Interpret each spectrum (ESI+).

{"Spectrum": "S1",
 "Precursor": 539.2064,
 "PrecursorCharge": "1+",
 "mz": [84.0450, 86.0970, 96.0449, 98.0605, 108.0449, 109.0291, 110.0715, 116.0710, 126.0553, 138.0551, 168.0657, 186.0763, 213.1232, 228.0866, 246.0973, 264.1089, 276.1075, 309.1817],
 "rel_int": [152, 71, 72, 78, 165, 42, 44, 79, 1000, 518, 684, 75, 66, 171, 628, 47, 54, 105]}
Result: [M+H]+ of C21H34N2O14. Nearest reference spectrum (DAG)(NAM)-None, CC(=O)NC1C(OC2C(CO)OC(O)C(NC(C)=O)C2OC(C)C(=O)O)OC(COC(C)=O)C(O)C1O; the fit is partial, so an isomer is as likely. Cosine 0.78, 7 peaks. Retention 2.4 min.
Assigned peaks: 246.0973 = C10H16NO6+; 228.0866 = C10H14NO5+; 168.0657 = C8H10NO3+; 138.0551 = C7H8NO2+; 126.0553 = C6H8NO2+; 108.0449 = C6H6NO+; 84.0450 = C4H6NO+

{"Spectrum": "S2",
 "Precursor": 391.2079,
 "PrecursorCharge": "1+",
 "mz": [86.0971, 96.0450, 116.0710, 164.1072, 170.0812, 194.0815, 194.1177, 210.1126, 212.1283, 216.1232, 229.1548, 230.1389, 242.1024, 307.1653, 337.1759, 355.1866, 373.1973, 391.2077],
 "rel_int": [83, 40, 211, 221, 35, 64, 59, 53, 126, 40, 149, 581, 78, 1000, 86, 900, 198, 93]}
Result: Likely formula C17H30N2O8 ([M+H]+, ion C17H31N2O8+). Retention 2.7 min.
Ranked candidates for C17H30N2O8 [M+H]+: CC(C)CC(NCC(=O)C(O)C(O)C(O)CO)C(=O)N1CCCC1C(=O)O (in silico) 15%; something else 85%
Assigned peaks: 391.2077 = C17H31N2O8+ precursor; 373.1973 = C17H29N2O7+ (H2O lost); 355.1866 = C17H27N2O6+ (2 H2O lost); 337.1759 = C17H25N2O5+ (3 H2O lost); 307.1653 = C16H23N2O4+ (CH8O4 lost); 242.1024 = C11H16NO5+ (C6H15NO3 lost); 230.1389 = C11H20NO4+ (C6H11NO4 lost); 229.1548 = C11H21N2O3+ (C6H10O5 lost); 212.1283 = C11H18NO3+ (C6H13NO5 lost); 210.1126 = C11H16NO3+ (C6H15NO5 lost); 194.1177 = C11H16NO2+ (C6H15NO6 lost); 194.0815 = C10H12NO3+ (C7H19NO5 lost); 164.1072 = C10H14NO+; 116.0710 = C5H10NO2+; 86.0971 = C5H12N+

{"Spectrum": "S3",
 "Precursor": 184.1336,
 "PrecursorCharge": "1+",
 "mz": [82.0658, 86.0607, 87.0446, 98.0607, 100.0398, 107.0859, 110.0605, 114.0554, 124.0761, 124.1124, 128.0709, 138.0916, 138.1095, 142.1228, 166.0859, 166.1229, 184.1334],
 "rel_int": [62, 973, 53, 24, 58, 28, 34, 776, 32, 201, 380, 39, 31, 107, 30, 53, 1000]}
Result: The ion is C10H18NO2+. Retention 3.2 min.
Assigned peaks: 184.1334 = C10H18NO2+ precursor; 166.1229 = C10H16NO+ (H2O lost); 142.1228 = C8H16NO+ (C2H2O lost); 138.0916 = C8H12NO+ (C2H6O lost); 128.0709 = C6H10NO2+ (C4H8 lost); 124.1124 = C8H14N+ (C2H4O2 lost); 114.0554 = C5H8NO2+ (C5H10 lost); 100.0398 = C4H6NO2+ (C6H12 lost); 87.0446 = C4H7O2+ (C6H11N lost); 86.0607 = C4H8NO+ (C6H10O lost); 82.0658 = C5H8N+ (C5H10O2 lost)

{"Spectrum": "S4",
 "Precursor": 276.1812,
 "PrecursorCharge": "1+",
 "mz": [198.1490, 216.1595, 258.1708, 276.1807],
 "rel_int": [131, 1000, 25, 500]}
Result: Likely formula C13H25NO5 ([M+H]+, ion C13H26NO5+). Retention 3.2 min.
Assigned peaks: 276.1807 = C13H26NO5+ precursor; 216.1595 = C11H22NO3+ (C2H4O2 lost); 198.1490 = C11H20NO2+ (C2H6O3 lost)

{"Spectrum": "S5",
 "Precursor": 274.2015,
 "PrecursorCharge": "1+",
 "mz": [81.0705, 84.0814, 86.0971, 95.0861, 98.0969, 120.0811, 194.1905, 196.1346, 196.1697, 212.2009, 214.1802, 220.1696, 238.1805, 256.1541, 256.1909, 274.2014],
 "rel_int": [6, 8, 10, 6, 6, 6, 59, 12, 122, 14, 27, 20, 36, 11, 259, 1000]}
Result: Likely formula C14H27NO4 ([M+H]+, ion C14H28NO4+). Retention 2.5 min.
Assigned peaks: 274.2014 = C14H28NO4+ precursor; 256.1909 = C14H26NO3+ (H2O lost); 238.1805 = C14H24NO2+ (2 H2O lost); 220.1696 = C14H22NO+ (3 H2O lost); 214.1802 = C12H24NO2+ (C2H4O2 lost); 212.2009 = C13H26NO+ (CH2O3 lost); 196.1697 = C12H22NO+ (C2H6O3 lost); 196.1346 = C11H18NO2+ (C3H10O2 lost); 194.1905 = C13H24N+ (CH4O4 lost)

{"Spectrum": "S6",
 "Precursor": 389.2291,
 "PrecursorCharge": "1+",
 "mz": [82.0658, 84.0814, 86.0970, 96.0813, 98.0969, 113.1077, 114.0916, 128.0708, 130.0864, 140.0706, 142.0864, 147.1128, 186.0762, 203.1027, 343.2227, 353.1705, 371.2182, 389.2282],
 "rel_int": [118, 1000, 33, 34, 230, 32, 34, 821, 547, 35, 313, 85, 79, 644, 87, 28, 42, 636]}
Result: Likely formula C18H32N2O7 ([M+H]+, ion C18H33N2O7+). Retention 2.9 min.
Assigned peaks: 389.2282 = C18H33N2O7+ precursor; 371.2182 = C18H31N2O6+ (H2O lost); 343.2227 = C17H31N2O5+ (CH2O2 lost); 203.1027 = C8H15N2O4+ (C10H18O3 lost); 186.0762 = C8H12NO4+; 147.1128 = C6H15N2O2+; 142.0864 = C7H12NO2+; 130.0864 = C6H12NO2+; 128.0708 = C6H10NO2+; 98.0969 = C6H12N+; 84.0814 = C5H10N+; 82.0658 = C5H8N+

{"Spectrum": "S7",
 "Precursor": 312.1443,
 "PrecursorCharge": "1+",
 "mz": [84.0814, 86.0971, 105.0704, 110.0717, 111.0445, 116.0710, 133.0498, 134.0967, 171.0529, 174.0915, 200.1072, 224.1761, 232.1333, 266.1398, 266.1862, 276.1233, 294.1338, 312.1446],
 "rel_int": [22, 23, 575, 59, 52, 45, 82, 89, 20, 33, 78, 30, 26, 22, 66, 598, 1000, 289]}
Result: Likely formula C15H21NO6 ([M+H]+, ion C15H22NO6+). Retention 2.7 min.
Assigned peaks: 312.1446 = C15H22NO6+ precursor; 294.1338 = C15H20NO5+ (H2O lost); 276.1233 = C15H18NO4+ (2 H2O lost); 200.1072 = C13H14NO+ (C2H8O5 lost); 134.0967 = C9H12N+ (C6H10O6 lost); 133.0498 = C5H9O4+ (C10H13NO2 lost); 116.0710 = C5H10NO2+ (C10H12O4 lost); 111.0445 = C6H7O2+; 105.0704 = C8H9+

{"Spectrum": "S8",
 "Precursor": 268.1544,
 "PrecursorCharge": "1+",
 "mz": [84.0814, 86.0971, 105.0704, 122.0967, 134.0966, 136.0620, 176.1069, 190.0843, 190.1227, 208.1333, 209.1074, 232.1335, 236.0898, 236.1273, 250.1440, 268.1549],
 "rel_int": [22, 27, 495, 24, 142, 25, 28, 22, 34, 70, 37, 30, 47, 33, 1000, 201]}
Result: Level 3: related to the [M+H]+ ion of a known compound, OCC(O)C(O)C(O)C(CO)NCCc1ccccc1, with -H2O (-18.0106 Da). Ion formula C14H22NO4+. Probably water lost: an anhydro form, or an in-source dehydration ion of the same compound; the site is not known. The formula is firmer than the structure. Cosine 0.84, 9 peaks. Retention 2.8 min.
Assigned peaks: 268.1549 = C14H22NO4+ precursor; 250.1440 = C14H20NO3+ (H2O lost); 232.1335 = C14H18NO2+ (2 H2O lost); 176.1069 = C11H14NO+ (C3H8O3 lost); 134.0966 = C9H12N+ (C5H10O4 lost); 122.0967 = C8H12N+ (C6H10O4 lost); 105.0704 = C8H9+ (C6H13NO4 lost)

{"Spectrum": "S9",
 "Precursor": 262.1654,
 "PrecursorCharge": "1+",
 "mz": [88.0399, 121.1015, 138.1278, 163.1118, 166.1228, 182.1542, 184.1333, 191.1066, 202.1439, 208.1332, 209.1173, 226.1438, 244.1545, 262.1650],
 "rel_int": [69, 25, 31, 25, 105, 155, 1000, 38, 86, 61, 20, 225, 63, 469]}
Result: The ion is C12H24NO5+. Retention 3.1 min.
Assigned peaks: 262.1650 = C12H24NO5+ precursor; 244.1545 = C12H22NO4+ (H2O lost); 226.1438 = C12H20NO3+ (2 H2O lost); 208.1332 = C12H18NO2+ (3 H2O lost); 202.1439 = C10H20NO3+ (C2H4O2 lost); 184.1333 = C10H18NO2+ (C2H6O3 lost); 182.1542 = C11H20NO+ (CH4O4 lost); 166.1228 = C10H16NO+ (C2H8O4 lost); 88.0399 = C3H6NO2+ (C9H18O3 lost)

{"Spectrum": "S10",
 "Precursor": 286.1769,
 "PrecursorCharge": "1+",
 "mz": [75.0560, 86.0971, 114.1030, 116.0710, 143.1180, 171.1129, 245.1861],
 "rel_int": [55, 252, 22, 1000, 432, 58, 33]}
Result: Likely formula C13H23N3O4 ([M+H]+, ion C13H24N3O4+). Likely class: Carboxylic acids and derivatives. Retention 2.7 min.
Ranked candidates for C13H23N3O4 [M+H]+: Gly-Leu-Pro, CC(C)CC(NC(=O)CN)C(=O)N1CCCC1C(=O)O 14%; Ala-Val-Pro, CC(N)C(=O)NC(C(=O)N1CCCC1C(=O)O)C(C)C 9%; Gly-Ile-Pro, CCC(C)C(NC(=O)CN)C(=O)N1CCCC1C(=O)O 6%; CC(C)CC(N)C(=O)NCC(=O)N1CCCC1C(=O)O 6%; Val-Ala-Pro, CC(NC(=O)C(N)C(C)C)C(=O)N1CCCC1C(=O)O 3%; something else 62%
Assigned peaks: 171.1129 = C8H15N2O2+ (C5H9NO2 lost); 143.1180 = C7H15N2O+ (C6H9NO3 lost); 116.0710 = C5H10NO2+ (C8H14N2O2 lost); 86.0971 = C5H12N+; 75.0560 = C2H7N2O+

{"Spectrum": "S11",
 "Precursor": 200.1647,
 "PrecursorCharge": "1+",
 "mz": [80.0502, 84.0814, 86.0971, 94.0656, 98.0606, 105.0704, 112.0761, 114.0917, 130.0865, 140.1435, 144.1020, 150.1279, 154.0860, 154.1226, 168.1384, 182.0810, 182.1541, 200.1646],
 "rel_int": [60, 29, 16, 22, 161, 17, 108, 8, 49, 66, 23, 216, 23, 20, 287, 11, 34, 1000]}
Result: The ion is C11H22NO2+. Retention 2.4 min.
Assigned peaks: 200.1646 = C11H22NO2+ precursor; 182.1541 = C11H20NO+ (H2O lost); 168.1384 = C10H18NO+ (CH4O lost); 154.1226 = C9H16NO+ (C2H6O lost); 150.1279 = C10H16N+ (CH6O2 lost); 144.1020 = C7H14NO2+ (C4H8 lost); 140.1435 = C9H18N+ (C2H4O2 lost); 130.0865 = C6H12NO2+ (C5H10 lost); 112.0761 = C6H10NO+ (C5H12O lost); 105.0704 = C8H9+ (C3H13NO2 lost); 98.0606 = C5H8NO+ (C6H14O lost); 94.0656 = C6H8N+ (C5H14O2 lost); 86.0971 = C5H12N+ (C6H10O2 lost); 84.0814 = C5H10N+ (C6H12O2 lost); 80.0502 = C5H6N+ (C6H16O2 lost)

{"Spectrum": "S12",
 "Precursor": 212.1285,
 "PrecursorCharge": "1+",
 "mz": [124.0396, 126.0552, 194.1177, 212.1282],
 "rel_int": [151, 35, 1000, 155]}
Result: Likely formula C11H17NO3 ([M+H]+, ion C11H18NO3+). Retention 2.9 min.
Ranked candidates for C11H17NO3 [M+H]+: isoproterenol, CC(C)NCC(O)c1ccc(O)c(O)c1 16%; something else 84%
Assigned peaks: 212.1282 = C11H18NO3+ precursor; 194.1177 = C11H16NO2+ (H2O lost); 124.0396 = C6H6NO2+ (C5H12O lost)

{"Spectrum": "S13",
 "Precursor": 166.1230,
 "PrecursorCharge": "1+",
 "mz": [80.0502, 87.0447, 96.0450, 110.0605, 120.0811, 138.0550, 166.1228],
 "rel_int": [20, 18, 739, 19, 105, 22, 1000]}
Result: The ion is C10H16NO+. Retention 2.6 min.
Assigned peaks: 166.1228 = C10H16NO+ precursor; 120.0811 = C8H10N+ (C2H6O lost); 96.0450 = C5H6NO+ (C5H10 lost)

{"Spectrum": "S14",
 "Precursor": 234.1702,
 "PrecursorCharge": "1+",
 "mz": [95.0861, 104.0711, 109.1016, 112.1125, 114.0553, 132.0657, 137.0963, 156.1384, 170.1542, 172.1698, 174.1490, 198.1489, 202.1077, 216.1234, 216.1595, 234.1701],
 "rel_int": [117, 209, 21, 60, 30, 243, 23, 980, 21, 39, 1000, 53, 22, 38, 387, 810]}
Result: Likely formula C11H23NO4 ([M+H]+, ion C11H24NO4+). Retention 2.9 min.
Ranked candidates for C11H23NO4 [M+H]+: CCCCCC(O)C(CC(=O)O)NCCO (in silico) 10%; something else 90%
Assigned peaks: 234.1701 = C11H24NO4+ precursor; 216.1595 = C11H22NO3+ (H2O lost); 198.1489 = C11H20NO2+ (2 H2O lost); 174.1490 = C9H20NO2+ (C2H4O2 lost); 156.1384 = C9H18NO+ (C2H6O3 lost); 132.0657 = C5H10NO3+ (C6H14O lost); 112.1125 = C7H14N+ (C4H10O4 lost); 104.0711 = C4H10NO2+ (C7H14O2 lost); 95.0861 = C7H11+ (C4H13NO4 lost)

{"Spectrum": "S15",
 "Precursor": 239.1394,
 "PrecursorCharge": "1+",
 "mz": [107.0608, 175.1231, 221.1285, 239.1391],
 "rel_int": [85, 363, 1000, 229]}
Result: Likely formula C12H18N2O3 ([M+H]+, ion C12H19N2O3+). Likely class: Carboxylic acids and derivatives. Retention 3.1 min.
Assigned peaks: 239.1391 = C12H19N2O3+ precursor; 221.1285 = C12H17N2O2+ (H2O lost); 175.1231 = C11H15N2+ (CH2O2 + H2O lost); 107.0608 = C6H7N2+ (C6H12O3 lost)

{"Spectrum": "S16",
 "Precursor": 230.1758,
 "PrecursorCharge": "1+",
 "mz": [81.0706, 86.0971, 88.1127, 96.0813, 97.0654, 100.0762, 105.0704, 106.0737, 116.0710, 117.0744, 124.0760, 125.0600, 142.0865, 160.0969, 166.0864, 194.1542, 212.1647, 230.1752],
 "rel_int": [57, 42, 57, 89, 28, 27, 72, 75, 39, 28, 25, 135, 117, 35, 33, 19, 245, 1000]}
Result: Likely formula C12H23NO3 ([M+H]+, ion C12H24NO3+). Retention 2.7 min.
Assigned peaks: 230.1752 = C12H24NO3+ precursor; 212.1647 = C12H22NO2+ (H2O lost); 194.1542 = C12H20NO+ (2 H2O lost); 160.0969 = C7H14NO3+ (C5H10 lost); 142.0865 = C7H12NO2+ (C5H12O lost); 125.0600 = C7H9O2+ (C5H15NO lost); 124.0760 = C7H10NO+ (C5H14O2 lost); 116.0710 = C5H10NO2+ (C7H14O lost); 105.0704 = C8H9+ (C4H15NO3 lost); 100.0762 = C5H10NO+ (C7H14O2 lost); 97.0654 = C6H9O+ (C6H15NO2 lost); 96.0813 = C6H10N+ (C6H14O3 lost); 88.1127 = C5H14N+ (C7H10O3 lost); 86.0971 = C5H12N+ (C7H12O3 lost); 81.0706 = C6H9+ (C6H15NO3 lost)

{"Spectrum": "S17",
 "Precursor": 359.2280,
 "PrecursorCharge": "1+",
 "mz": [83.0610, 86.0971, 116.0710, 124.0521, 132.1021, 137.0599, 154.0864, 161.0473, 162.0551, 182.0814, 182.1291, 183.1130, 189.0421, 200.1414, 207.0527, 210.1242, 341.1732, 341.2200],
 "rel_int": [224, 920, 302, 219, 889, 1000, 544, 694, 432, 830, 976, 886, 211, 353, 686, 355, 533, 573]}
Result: Likely formula C16H30N4O5 ([M+H]+, ion C16H31N4O5+). Retention 2.9 min.
Assigned peaks: 341.2200 = C16H29N4O4+ (H2O lost); 210.1242 = C10H16N3O2+ (C6H15NO3 lost); 189.0421 = C10H7NO3+•; 183.1130 = C9H15N2O2+ (C7H16N2O3 lost); 182.1291 = C9H16N3O+ (C7H15NO4 lost); 182.0814 = C9H12NO3+ (C7H19N3O2 lost); 162.0551 = C9H8NO2+ (C7H23N3O3 lost); 161.0473 = C9H7NO2+•; 154.0864 = C8H12NO2+; 137.0599 = C8H9O2+; 132.1021 = C6H14NO2+; 124.0521 = C7H8O2+•; 116.0710 = C5H10NO2+; 86.0971 = C5H12N+; 83.0610 = C4H7N2+

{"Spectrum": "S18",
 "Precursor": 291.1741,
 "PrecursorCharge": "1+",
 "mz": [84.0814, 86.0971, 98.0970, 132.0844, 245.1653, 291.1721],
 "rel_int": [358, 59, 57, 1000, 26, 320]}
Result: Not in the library, but it fragments like Met-Leu (CSCCC(N)C(=O)NC(CC(C)C)C(=O)O) offset by +28.0313 = +C2H4. Ion C13H27N2O3S+, neutral C13H26N2O3S. The link is tentative. Retention 3.1 min.
Assigned peaks: 291.1721 = C13H27N2O3S+ precursor; 132.0844 = C6H14NS+ (C7H13NO3 lost); 98.0970 = C6H12N+ (C7H15NO3S lost); 86.0971 = C5H12N+; 84.0814 = C5H10N+

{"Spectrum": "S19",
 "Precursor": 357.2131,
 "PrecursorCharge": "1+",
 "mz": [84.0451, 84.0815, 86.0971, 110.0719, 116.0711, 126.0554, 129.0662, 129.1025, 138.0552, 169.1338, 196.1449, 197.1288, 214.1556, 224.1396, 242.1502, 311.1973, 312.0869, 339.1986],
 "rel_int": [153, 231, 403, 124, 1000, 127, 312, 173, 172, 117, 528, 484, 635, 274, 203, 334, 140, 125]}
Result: Likely formula C16H28N4O5 ([M+H]+, ion C16H29N4O5+). Likely class: Carboxylic acids and derivatives. Retention 2.6 min.
Ranked candidates for C16H28N4O5 [M+H]+: Gln-Leu-Pro, CC(C)CC(NC(=O)C(N)CCC(N)=O)C(=O)N1CCCC1C(=O)O 46%; Gln-Ile-Pro, CCC(C)C(NC(=O)C(N)CCC(N)=O)C(=O)N1CCCC1C(=O)O 12%; something else 42%
Assigned peaks: 242.1502 = C11H20N3O3+ (C5H9NO2 lost); 224.1396 = C11H18N3O2+ (C5H11NO3 lost); 214.1556 = C10H20N3O2+ (C6H9NO3 lost); 197.1288 = C10H17N2O2+ (C6H12N2O3 lost); 196.1449 = C10H18N3O+ (C6H11NO4 lost); 169.1338 = C9H17N2O+ (C7H12N2O4 lost); 138.0552 = C7H8NO2+; 129.1025 = C6H13N2O+; 129.0662 = C5H9N2O2+; 126.0554 = C6H8NO2+; 116.0711 = C5H10NO2+; 110.0719 = C5H8N3+; 86.0971 = C5H12N+; 84.0815 = C5H10N+; 84.0451 = C4H6NO+

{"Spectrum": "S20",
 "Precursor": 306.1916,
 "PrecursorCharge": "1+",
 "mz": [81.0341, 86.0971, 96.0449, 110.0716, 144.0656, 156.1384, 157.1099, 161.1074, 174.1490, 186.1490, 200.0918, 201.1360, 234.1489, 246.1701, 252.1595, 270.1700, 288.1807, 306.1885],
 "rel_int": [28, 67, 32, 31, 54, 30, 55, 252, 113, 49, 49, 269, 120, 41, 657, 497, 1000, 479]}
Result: Likely formula C14H27NO6 ([M+H]+, ion C14H28NO6+). Retention 3.1 min.
Assigned peaks: 306.1885 = C14H28NO6+ precursor; 288.1807 = C14H26NO5+ (H2O lost); 270.1700 = C14H24NO4+ (2 H2O lost); 252.1595 = C14H22NO3+ (3 H2O lost); 246.1701 = C12H24NO4+ (C2H4O2 lost); 234.1489 = C14H20NO2+ (H8O4 lost); 186.1490 = C10H20NO2+ (C4H8O4 lost); 174.1490 = C9H20NO2+ (C5H8O4 lost); 144.0656 = C6H10NO3+ (C8H18O3 lost); 86.0971 = C5H12N+

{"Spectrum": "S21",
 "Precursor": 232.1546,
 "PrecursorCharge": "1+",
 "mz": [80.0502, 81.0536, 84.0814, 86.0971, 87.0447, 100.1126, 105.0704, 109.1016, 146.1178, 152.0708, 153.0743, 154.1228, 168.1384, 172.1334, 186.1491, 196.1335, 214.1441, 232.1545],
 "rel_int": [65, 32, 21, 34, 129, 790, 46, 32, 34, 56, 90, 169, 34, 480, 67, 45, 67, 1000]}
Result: The ion is C11H22NO4+. Likely class: Carboxylic acids and derivatives. Retention 3.1 min.
Assigned peaks: 232.1545 = C11H22NO4+ precursor; 214.1441 = C11H20NO3+ (H2O lost); 196.1335 = C11H18NO2+ (2 H2O lost); 186.1491 = C10H20NO2+ (CH2O2 lost); 172.1334 = C9H18NO2+ (C2H4O2 lost); 168.1384 = C10H18NO+ (CH2O2 + H2O lost); 154.1228 = C9H16NO+ (C2H6O3 lost); 152.0708 = C8H10NO2+ (C3H12O2 lost); 146.1178 = C7H16NO2+ (C4H6O2 lost); 109.1016 = C8H13+ (C3H9NO4 lost); 105.0704 = C8H9+ (C3H13NO4 lost); 100.1126 = C6H14N+ (C5H8O4 lost); 87.0447 = C4H7O2+ (C7H15NO2 lost); 86.0971 = C5H12N+ (C6H10O4 lost); 80.0502 = C5H6N+ (C6H16O4 lost)

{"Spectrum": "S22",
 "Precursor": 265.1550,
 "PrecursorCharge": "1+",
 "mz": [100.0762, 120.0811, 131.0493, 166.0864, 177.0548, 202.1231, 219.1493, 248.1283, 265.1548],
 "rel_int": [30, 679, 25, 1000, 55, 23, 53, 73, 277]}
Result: The ion is C14H21N2O3+. Likely class: Carboxylic acids and derivatives. Retention 2.9 min.
Assigned peaks: 265.1548 = C14H21N2O3+ precursor; 248.1283 = C14H18NO3+ (NH3 lost); 219.1493 = C13H19N2O+ (CH2O2 lost); 177.0548 = C10H9O3+ (C4H12N2 lost); 166.0864 = C9H12NO2+ (C5H9NO lost); 120.0811 = C8H10N+ (C6H11NO3 lost)

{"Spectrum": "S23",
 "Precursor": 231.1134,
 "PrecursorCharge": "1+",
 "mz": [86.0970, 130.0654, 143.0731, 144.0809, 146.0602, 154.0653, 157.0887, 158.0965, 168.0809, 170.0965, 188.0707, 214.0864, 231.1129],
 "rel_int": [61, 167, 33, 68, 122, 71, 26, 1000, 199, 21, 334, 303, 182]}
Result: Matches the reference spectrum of Tetrahydroharman-3-carboxylic acid. Formula C13H14N2O2, ion [M+H]+, structure CC1NC(C(=O)O)Cc2c1[nH]c1ccccc21. Retention 2.9 min.
Assigned peaks: 231.1129 = C13H15N2O2+ precursor; 214.0864 = C13H12NO2+ (NH3 lost); 188.0707 = C11H10NO2+ (C2H5N lost); 170.0965 = C12H12N+ (CH3NO2 lost); 168.0809 = C12H10N+ (CH5NO2 lost); 158.0965 = C11H12N+ (C2H3NO2 lost); 154.0653 = C11H8N+ (C2H7NO2 lost); 146.0602 = C9H8NO+ (C4H7NO lost); 144.0809 = C10H10N+ (C3H5NO2 lost); 130.0654 = C9H8N+ indolylmethyl (quinolinium)

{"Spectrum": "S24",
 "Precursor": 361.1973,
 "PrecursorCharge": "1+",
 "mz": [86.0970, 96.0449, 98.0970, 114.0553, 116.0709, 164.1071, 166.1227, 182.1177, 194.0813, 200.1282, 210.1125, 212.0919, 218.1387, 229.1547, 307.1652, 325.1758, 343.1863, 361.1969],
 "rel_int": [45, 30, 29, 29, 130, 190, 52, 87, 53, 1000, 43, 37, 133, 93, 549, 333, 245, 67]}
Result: Likely formula C16H28N2O7 ([M+H]+, ion C16H29N2O7+). Retention 2.6 min.
Assigned peaks: 361.1969 = C16H29N2O7+ precursor; 343.1863 = C16H27N2O6+ (H2O lost); 325.1758 = C16H25N2O5+ (2 H2O lost); 307.1652 = C16H23N2O4+ (3 H2O lost); 229.1547 = C11H21N2O3+ (C5H8O4 lost); 218.1387 = C10H20NO4+ (C6H9NO3 lost); 210.1125 = C11H16NO3+ (C5H13NO4 lost); 200.1282 = C10H18NO3+ (C6H11NO4 lost); 194.0813 = C10H12NO3+ (C6H17NO4 lost); 182.1177 = C10H16NO2+ (C6H13NO5 lost); 166.1227 = C10H16NO+ (C6H13NO6 lost); 164.1071 = C10H14NO+ (C6H15NO6 lost); 116.0709 = C5H10NO2+; 86.0970 = C5H12N+

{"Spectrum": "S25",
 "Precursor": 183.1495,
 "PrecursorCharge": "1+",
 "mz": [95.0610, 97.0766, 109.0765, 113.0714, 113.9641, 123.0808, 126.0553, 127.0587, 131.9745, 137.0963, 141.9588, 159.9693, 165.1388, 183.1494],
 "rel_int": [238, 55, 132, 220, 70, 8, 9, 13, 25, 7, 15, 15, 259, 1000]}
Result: The ion is C10H19N2O+. Retention 2.9 min.
Assigned peaks: 183.1494 = C10H19N2O+ precursor; 165.1388 = C10H17N2+ (H2O lost); 113.0714 = C5H9N2O+ (C5H10 lost); 109.0765 = C6H9N2+ (C4H10O lost); 97.0766 = C5H9N2+ (C5H10O lost); 95.0610 = C5H7N2+ (C5H12O lost)

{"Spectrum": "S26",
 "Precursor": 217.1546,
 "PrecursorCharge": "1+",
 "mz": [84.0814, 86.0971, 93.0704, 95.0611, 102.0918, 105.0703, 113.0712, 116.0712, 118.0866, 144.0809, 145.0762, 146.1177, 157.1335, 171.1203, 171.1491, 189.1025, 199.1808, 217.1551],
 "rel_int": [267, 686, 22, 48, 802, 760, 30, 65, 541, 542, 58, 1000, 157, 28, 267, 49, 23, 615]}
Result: Likely formula C10H20N2O3 ([M+H]+, ion C10H21N2O3+). Retention 2.9 min.
Assigned peaks: 217.1551 = C10H21N2O3+ precursor; 171.1491 = C9H19N2O+ (CH2O2 lost); 157.1335 = C8H17N2O+ (C2H4O2 lost); 146.1177 = C7H16NO2+ (C3H5NO lost); 118.0866 = C5H12NO2+ (C5H9NO lost); 116.0712 = C5H10NO2+ (C5H11NO lost); 105.0703 = C8H9+ (C2H12N2O3 lost); 102.0918 = C5H12NO+ (C5H9NO2 lost); 95.0611 = C5H7N2+ (C5H14O3 lost); 86.0971 = C5H12N+ (C5H9NO3 lost); 84.0814 = C5H10N+ (C5H11NO3 lost)

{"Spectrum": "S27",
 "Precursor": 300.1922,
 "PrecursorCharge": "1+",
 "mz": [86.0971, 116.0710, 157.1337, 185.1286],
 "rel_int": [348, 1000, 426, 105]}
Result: Likely formula C14H25N3O4 ([M+H]+, ion C14H26N3O4+). Retention 2.7 min.
Ranked candidates for C14H25N3O4 [M+H]+: Ala-Ile-Pro, CCC(C)C(NC(=O)C(C)N)C(=O)N1CCCC1C(=O)O 11%; Ala-Leu-Pro, CC(C)CC(NC(=O)C(C)N)C(=O)N1CCCC1C(=O)O 9%; something else 80%
Assigned peaks: 185.1286 = C9H17N2O2+ (C5H9NO2 lost); 157.1337 = C8H17N2O+ (C6H9NO3 lost); 116.0710 = C5H10NO2+ (C9H16N2O2 lost); 86.0971 = C5H12N+

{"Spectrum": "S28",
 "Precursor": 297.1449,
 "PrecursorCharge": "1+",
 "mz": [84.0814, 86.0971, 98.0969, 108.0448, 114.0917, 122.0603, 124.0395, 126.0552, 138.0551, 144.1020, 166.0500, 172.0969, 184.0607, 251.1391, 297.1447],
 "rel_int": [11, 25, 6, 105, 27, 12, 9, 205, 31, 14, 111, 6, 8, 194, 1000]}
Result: Likely formula C14H20N2O5 ([M+H]+, ion C14H21N2O5+). Likely class: Carboxylic acids and derivatives. Retention 2.6 min.
Assigned peaks: 297.1447 = C14H21N2O5+ precursor; 251.1391 = C13H19N2O3+ (CH2O2 lost); 166.0500 = C8H8NO3+ (C6H13NO2 lost); 144.1020 = C7H14NO2+ (C7H7NO3 lost); 138.0551 = C7H8NO2+ (C7H13NO3 lost); 126.0552 = C6H8NO2+ (C8H13NO3 lost); 124.0395 = C6H6NO2+ (C8H15NO3 lost); 122.0603 = C7H8NO+ (C7H13NO4 lost); 114.0917 = C6H12NO+ (C8H9NO4 lost); 108.0448 = C6H6NO+ (C8H15NO4 lost); 86.0971 = C5H12N+; 84.0814 = C5H10N+

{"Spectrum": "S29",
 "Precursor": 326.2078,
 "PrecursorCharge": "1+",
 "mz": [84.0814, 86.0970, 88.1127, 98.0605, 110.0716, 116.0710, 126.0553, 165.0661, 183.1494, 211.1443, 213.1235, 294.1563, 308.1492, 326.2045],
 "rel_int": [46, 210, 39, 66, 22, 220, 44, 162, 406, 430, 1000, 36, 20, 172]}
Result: Likely formula C16H27N3O4 ([M+H]+, ion C16H28N3O4+). Retention 2.4 min.
Ranked candidates for C16H27N3O4 [M+H]+: Ile-Pro-Pro, CCC(C)C(N)C(=O)N1CCCC1C(=O)N1CCCC1C(=O)O 47%; Leu-Pro-Pro, CC(C)CC(N)C(=O)N1CCCC1C(=O)N1CCCC1C(=O)O 32%; something else 21%
Assigned peaks: 326.2045 = C16H28N3O4+ precursor; 213.1235 = C10H17N2O3+ (C6H11NO lost); 211.1443 = C11H19N2O2+ (C5H9NO2 lost); 183.1494 = C10H19N2O+ (C6H9NO3 lost); 165.0661 = C8H9N2O2+ (C8H19NO2 lost); 126.0553 = C6H8NO2+; 116.0710 = C5H10NO2+; 98.0605 = C5H8NO+; 86.0970 = C5H12N+; 84.0814 = C5H10N+

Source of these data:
Sample origin: Mus musculus
Instrument: Q Exactive
Study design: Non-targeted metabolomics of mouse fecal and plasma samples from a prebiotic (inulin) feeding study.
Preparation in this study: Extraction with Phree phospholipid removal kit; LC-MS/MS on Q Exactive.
Treatment: inulin prebiotic
Extract: Phree phospholipid removal kit
Material: feces
Study: Plasma and Fecal Samples
